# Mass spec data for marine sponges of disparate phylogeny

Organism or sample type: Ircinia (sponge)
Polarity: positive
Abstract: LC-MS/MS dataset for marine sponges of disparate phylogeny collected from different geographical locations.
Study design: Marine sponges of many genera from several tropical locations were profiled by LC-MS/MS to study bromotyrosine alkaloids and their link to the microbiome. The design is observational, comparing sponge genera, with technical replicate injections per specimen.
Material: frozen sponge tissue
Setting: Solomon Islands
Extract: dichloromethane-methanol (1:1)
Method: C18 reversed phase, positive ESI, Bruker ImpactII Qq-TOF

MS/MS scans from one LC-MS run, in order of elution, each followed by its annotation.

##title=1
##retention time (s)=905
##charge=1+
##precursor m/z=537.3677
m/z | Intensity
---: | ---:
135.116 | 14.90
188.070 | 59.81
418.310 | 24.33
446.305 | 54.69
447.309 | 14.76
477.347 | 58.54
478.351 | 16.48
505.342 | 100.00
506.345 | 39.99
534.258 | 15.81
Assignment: C33H49N2O4+; most likely C33H48N2O4 as [M+H]+. No structure assigned.
Peak assignments: m/z 505.342 C32H45N2O3+ loss of CH4O; m/z 477.347 C31H45N2O2+ loss of C2H4O2; m/z 446.305 C30H40NO2+ loss of C3H9NO2; m/z 418.310 C29H40NO+; m/z 188.070 C11H10NO2+; m/z 135.116 C10H15+

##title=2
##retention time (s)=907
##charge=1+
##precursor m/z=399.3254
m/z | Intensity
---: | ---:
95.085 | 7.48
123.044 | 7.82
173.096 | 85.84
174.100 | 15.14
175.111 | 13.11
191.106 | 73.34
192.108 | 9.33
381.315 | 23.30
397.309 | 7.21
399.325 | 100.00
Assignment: C27H43O2+; most likely C27H42O2 as [M+H]+. No structure assigned. Class: Steroids and steroid derivatives.
Peak assignments: m/z 399.325 C27H43O2+ precursor; m/z 381.315 C27H41O+ loss of H2O; m/z 191.106 C12H15O2+; m/z 175.111 C12H15O+; m/z 173.096 C12H13O+; m/z 123.044 C7H7O2+; m/z 95.085 C7H11+
Structure candidates for C27H42O2 [M+H]+, most likely first: 44% CC(C)CCCC(C)C1CCC2C3=C(CCC21C)C1(C)CCC(O)CC1=CC3=O; 6% CC1=C(C=CC2=CCCC3(C)C2CCC3C(C)CCCC(C)C)CC(O)CC1=O; 50% none of these

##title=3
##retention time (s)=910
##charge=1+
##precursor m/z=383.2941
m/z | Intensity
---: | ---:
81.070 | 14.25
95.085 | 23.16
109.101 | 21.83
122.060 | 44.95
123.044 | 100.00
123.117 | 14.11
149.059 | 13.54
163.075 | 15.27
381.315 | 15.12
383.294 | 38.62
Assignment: C26H39O2+; most likely C26H38O2 as [M+H]+. No structure assigned. Class: Prenol lipids.
Peak assignments: m/z 383.294 C26H39O2+ precursor; m/z 163.075 C10H11O2+; m/z 149.059 C9H9O2+; m/z 123.117 C9H15+; m/z 123.044 C7H7O2+; m/z 109.101 C8H13+; m/z 95.085 C7H11+; m/z 81.070 C6H9+
Structure candidates for C26H38O2 [M+H]+, most likely first: 12% desmethyl tocotrienol, CC(C)=CCCC(C)=CCCC(C)=CCCC1(C)CCc2cc(O)ccc2O1; 5% CC(C)=CCCC(C)=CCCC(C)=CCCC1(C)CCc2cccc(O)c2O1; 5% CC(C)=CCCC(C)=CCC(Cc1cc(O)ccc1O)=C(C)CCC=C(C)C; 3% CC(C)=CCCC(C)=CCCC(C)=CCCC(C)=CCc1ccc(O)c(O)c1; 75% none of these

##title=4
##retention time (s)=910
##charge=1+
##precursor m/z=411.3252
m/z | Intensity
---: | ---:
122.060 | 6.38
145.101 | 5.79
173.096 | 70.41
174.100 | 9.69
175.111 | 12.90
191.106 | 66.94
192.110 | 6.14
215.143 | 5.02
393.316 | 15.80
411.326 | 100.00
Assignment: Ion formula C28H43O2+; adduct and structure open. Class: Steroids and steroid derivatives.
Peak assignments: m/z 411.326 C28H43O2+ precursor; m/z 393.316 C28H41O+ loss of H2O; m/z 215.143 C15H19O+; m/z 191.106 C12H15O2+; m/z 175.111 C12H15O+; m/z 173.096 C12H13O+; m/z 145.101 C11H13+

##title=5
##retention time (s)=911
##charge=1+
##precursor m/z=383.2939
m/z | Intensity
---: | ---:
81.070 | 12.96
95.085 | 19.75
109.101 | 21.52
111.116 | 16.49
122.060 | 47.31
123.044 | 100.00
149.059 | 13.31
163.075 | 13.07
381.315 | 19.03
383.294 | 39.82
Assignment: C26H39O2+; most likely C26H38O2 as [M+H]+. No structure assigned. Class: Prenol lipids.
Peak assignments: m/z 383.294 C26H39O2+ precursor; m/z 163.075 C10H11O2+; m/z 149.059 C9H9O2+; m/z 123.044 C7H7O2+; m/z 111.116 C8H15+; m/z 109.101 C8H13+; m/z 95.085 C7H11+; m/z 81.070 C6H9+
Structure candidates for C26H38O2 [M+H]+, most likely first: 12% desmethyl tocotrienol, CC(C)=CCCC(C)=CCCC(C)=CCCC1(C)CCc2cc(O)ccc2O1; 5% CC(C)=CCCC(C)=CCCC(C)=CCCC1(C)CCc2cccc(O)c2O1; 5% CC(C)=CCCC(C)=CCC(Cc1cc(O)ccc1O)=C(C)CCC=C(C)C; 3% CC(C)=CCCC(C)=CCCC(C)=CCCC(C)=CCc1ccc(O)c(O)c1; 75% none of these

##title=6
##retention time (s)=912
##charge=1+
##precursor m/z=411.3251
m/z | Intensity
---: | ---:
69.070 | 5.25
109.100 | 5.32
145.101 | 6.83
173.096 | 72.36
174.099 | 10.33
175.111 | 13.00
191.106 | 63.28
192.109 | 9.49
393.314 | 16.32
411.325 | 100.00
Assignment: Ion formula C28H43O2+; adduct and structure open. Class: Steroids and steroid derivatives.
Peak assignments: m/z 411.325 C28H43O2+ precursor; m/z 393.314 C28H41O+ loss of H2O; m/z 191.106 C12H15O2+; m/z 175.111 C12H15O+; m/z 173.096 C12H13O+; m/z 145.101 C11H13+; m/z 109.100 C8H13+; m/z 69.070 C5H9+

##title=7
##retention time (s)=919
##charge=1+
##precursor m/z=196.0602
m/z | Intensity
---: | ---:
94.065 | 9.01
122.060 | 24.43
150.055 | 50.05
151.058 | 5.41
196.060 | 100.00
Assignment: C9H10NO4+; most likely C9H9NO4 as [M+H]+. No structure assigned.
Peak assignments: m/z 196.060 C9H10NO4+ precursor; m/z 150.055 C8H8NO2+ loss of CH2O2; m/z 122.060 C7H8NO+ loss of C2H2O3; m/z 94.065 C6H8N+
Structure candidates for C9H9NO4 [M+H]+, most likely first: 13% Leucodopachrome, O=C(O)C1Cc2cc(O)c(O)cc2N1; 87% none of these

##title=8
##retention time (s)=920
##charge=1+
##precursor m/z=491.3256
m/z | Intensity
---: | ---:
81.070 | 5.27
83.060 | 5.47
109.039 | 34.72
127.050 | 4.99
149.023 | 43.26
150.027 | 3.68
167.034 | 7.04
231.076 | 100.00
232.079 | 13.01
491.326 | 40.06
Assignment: C31H43N2O3+; most likely C31H42N2O3 as [M+H]+. No structure assigned.
Peak assignments: m/z 491.326 C31H43N2O3+ precursor; m/z 231.076 C12H11N2O3+; m/z 149.023 C8H5O3+; m/z 127.050 C5H7N2O2+; m/z 109.039 C5H5N2O+; m/z 83.060 C4H7N2+; m/z 81.070 C6H9+

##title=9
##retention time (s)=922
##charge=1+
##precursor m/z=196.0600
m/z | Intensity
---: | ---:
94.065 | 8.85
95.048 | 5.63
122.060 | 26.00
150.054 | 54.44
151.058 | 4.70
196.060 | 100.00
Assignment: C9H10NO4+; most likely C9H9NO4 as [M+H]+. No structure assigned.
Peak assignments: m/z 196.060 C9H10NO4+ precursor; m/z 150.054 C8H8NO2+ loss of CH2O2; m/z 122.060 C7H8NO+ loss of C2H2O3; m/z 95.048 C6H7O+; m/z 94.065 C6H8N+
Structure candidates for C9H9NO4 [M+H]+, most likely first: 13% Leucodopachrome, O=C(O)C1Cc2cc(O)c(O)cc2N1; 87% none of these

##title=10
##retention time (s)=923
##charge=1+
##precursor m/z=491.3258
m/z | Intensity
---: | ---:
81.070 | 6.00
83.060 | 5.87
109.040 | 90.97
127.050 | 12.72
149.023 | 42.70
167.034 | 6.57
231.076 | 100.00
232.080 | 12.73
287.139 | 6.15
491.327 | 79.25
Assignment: C31H43N2O3+; most likely C31H42N2O3 as [M+H]+. No structure assigned.
Peak assignments: m/z 491.327 C31H43N2O3+ precursor; m/z 287.139 C16H19N2O3+; m/z 231.076 C12H11N2O3+; m/z 149.023 C8H5O3+; m/z 127.050 C5H7N2O2+; m/z 109.040 C5H5N2O+; m/z 83.060 C4H7N2+; m/z 81.070 C6H9+

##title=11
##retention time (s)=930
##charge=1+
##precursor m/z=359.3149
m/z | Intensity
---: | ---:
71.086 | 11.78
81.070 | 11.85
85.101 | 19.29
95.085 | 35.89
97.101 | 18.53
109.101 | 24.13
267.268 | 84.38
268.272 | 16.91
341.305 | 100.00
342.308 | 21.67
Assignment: Tentative: MG 18:0 (C21H42O4, [M+H]+). Branching and the place of the chain on the backbone are not determined. Class: monoacylglycerol.
Peak assignments: m/z 341.305 C21H41O3+ loss of H2O; m/z 267.268 C18H35O+ loss of C3H8O3; m/z 109.101 C8H13+; m/z 97.101 C7H13+; m/z 95.085 C7H11+; m/z 85.101 C6H13+; m/z 81.070 C6H9+; m/z 71.086 C5H11+

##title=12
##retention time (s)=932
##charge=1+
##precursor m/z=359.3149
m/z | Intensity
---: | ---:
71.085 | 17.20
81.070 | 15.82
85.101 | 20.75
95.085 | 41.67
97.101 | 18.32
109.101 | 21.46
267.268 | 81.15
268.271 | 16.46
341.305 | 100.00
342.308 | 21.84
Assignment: Tentative: MG 18:0 (C21H42O4, [M+H]+). Branching and the place of the chain on the backbone are not determined. Belongs to monoacylglycerol.
Peak assignments: m/z 341.305 C21H41O3+ loss of H2O; m/z 267.268 C18H35O+ loss of C3H8O3; m/z 109.101 C8H13+; m/z 97.101 C7H13+; m/z 95.085 C7H11+; m/z 85.101 C6H13+; m/z 81.070 C6H9+; m/z 71.085 C5H11+

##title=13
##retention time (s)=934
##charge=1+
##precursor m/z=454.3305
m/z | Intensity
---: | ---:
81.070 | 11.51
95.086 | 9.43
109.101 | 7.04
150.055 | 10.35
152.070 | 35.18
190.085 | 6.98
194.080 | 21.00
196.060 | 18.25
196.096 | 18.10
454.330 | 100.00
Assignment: C29H44NO3+; most likely C29H43NO3 as [M+H]+. No structure assigned.
Peak assignments: m/z 454.330 C29H44NO3+ precursor; m/z 196.096 C10H14NO3+; m/z 194.080 C10H12NO3+; m/z 190.085 C11H12NO2+; m/z 152.070 C8H10NO2+; m/z 150.055 C8H8NO2+; m/z 109.101 C8H13+; m/z 95.086 C7H11+; m/z 81.070 C6H9+

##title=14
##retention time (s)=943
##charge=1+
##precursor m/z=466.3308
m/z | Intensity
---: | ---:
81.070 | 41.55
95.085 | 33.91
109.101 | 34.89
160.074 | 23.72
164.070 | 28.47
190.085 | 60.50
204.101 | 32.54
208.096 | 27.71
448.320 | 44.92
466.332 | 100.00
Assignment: Tentative composition C30H44NO3+.
Peak assignments: m/z 466.332 C30H44NO3+ precursor; m/z 448.320 C30H42NO2+ loss of H2O; m/z 208.096 C11H14NO3+; m/z 204.101 C12H14NO2+; m/z 190.085 C11H12NO2+; m/z 164.070 C9H10NO2+; m/z 160.074 C10H10NO+; m/z 109.101 C8H13+; m/z 95.085 C7H11+; m/z 81.070 C6H9+

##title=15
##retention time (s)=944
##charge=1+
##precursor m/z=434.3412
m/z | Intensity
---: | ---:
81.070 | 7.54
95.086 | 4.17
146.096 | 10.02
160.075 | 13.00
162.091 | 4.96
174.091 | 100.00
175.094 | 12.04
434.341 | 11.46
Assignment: Tentative composition C30H44NO+.
Peak assignments: m/z 434.341 C30H44NO+ precursor; m/z 174.091 C11H12NO+; m/z 162.091 C10H12NO+; m/z 160.075 C10H10NO+; m/z 146.096 C10H12N+; m/z 95.086 C7H11+; m/z 81.070 C6H9+

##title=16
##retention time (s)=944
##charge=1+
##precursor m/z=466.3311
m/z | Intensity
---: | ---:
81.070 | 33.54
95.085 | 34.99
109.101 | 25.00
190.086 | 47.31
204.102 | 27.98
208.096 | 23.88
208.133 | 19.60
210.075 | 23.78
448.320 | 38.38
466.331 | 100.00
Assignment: Tentative composition C30H44NO3+.
Peak assignments: m/z 466.331 C30H44NO3+ precursor; m/z 448.320 C30H42NO2+ loss of H2O; m/z 208.133 C12H18NO2+; m/z 208.096 C11H14NO3+; m/z 204.102 C12H14NO2+; m/z 190.086 C11H12NO2+; m/z 109.101 C8H13+; m/z 95.085 C7H11+; m/z 81.070 C6H9+

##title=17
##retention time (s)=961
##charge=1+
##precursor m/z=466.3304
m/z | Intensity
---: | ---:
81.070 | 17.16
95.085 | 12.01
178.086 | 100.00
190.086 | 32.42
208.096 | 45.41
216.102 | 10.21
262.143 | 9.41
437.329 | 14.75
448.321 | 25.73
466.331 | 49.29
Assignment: Tentative composition C30H44NO3+.
Peak assignments: m/z 466.331 C30H44NO3+ precursor; m/z 448.321 C30H42NO2+ loss of H2O; m/z 437.329 C29H43NO2+•; m/z 262.143 C15H20NO3+; m/z 216.102 C13H14NO2+; m/z 208.096 C11H14NO3+; m/z 190.086 C11H12NO2+; m/z 178.086 C10H12NO2+; m/z 95.085 C7H11+; m/z 81.070 C6H9+

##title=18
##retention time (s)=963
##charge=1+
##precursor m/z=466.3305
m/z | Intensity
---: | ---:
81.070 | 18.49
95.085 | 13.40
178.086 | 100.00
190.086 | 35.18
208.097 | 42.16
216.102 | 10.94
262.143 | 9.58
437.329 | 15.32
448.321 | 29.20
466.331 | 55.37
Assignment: Tentative composition C30H44NO3+.
Peak assignments: m/z 466.331 C30H44NO3+ precursor; m/z 448.321 C30H42NO2+ loss of H2O; m/z 437.329 C29H43NO2+•; m/z 262.143 C15H20NO3+; m/z 216.102 C13H14NO2+; m/z 208.097 C11H14NO3+; m/z 190.086 C11H12NO2+; m/z 178.086 C10H12NO2+; m/z 95.085 C7H11+; m/z 81.070 C6H9+

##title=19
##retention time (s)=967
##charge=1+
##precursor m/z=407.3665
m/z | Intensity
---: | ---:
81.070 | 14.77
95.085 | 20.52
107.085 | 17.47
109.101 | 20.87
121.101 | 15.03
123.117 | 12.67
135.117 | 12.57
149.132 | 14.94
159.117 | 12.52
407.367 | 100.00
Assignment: Ion formula C30H47+; adduct and structure open.
Peak assignments: m/z 407.367 C30H47+ precursor; m/z 159.117 C12H15+; m/z 149.132 C11H17+; m/z 135.117 C10H15+; m/z 123.117 C9H15+; m/z 121.101 C9H13+; m/z 109.101 C8H13+; m/z 107.085 C8H11+; m/z 95.085 C7H11+; m/z 81.070 C6H9+

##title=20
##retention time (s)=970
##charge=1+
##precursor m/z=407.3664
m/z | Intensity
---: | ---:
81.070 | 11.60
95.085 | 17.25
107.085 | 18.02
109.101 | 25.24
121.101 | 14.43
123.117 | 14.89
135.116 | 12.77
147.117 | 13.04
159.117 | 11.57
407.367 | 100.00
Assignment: Ion formula C30H47+; adduct and structure open.
Peak assignments: m/z 407.367 C30H47+ precursor; m/z 159.117 C12H15+; m/z 147.117 C11H15+; m/z 135.116 C10H15+; m/z 123.117 C9H15+; m/z 121.101 C9H13+; m/z 109.101 C8H13+; m/z 107.085 C8H11+; m/z 95.085 C7H11+; m/z 81.070 C6H9+
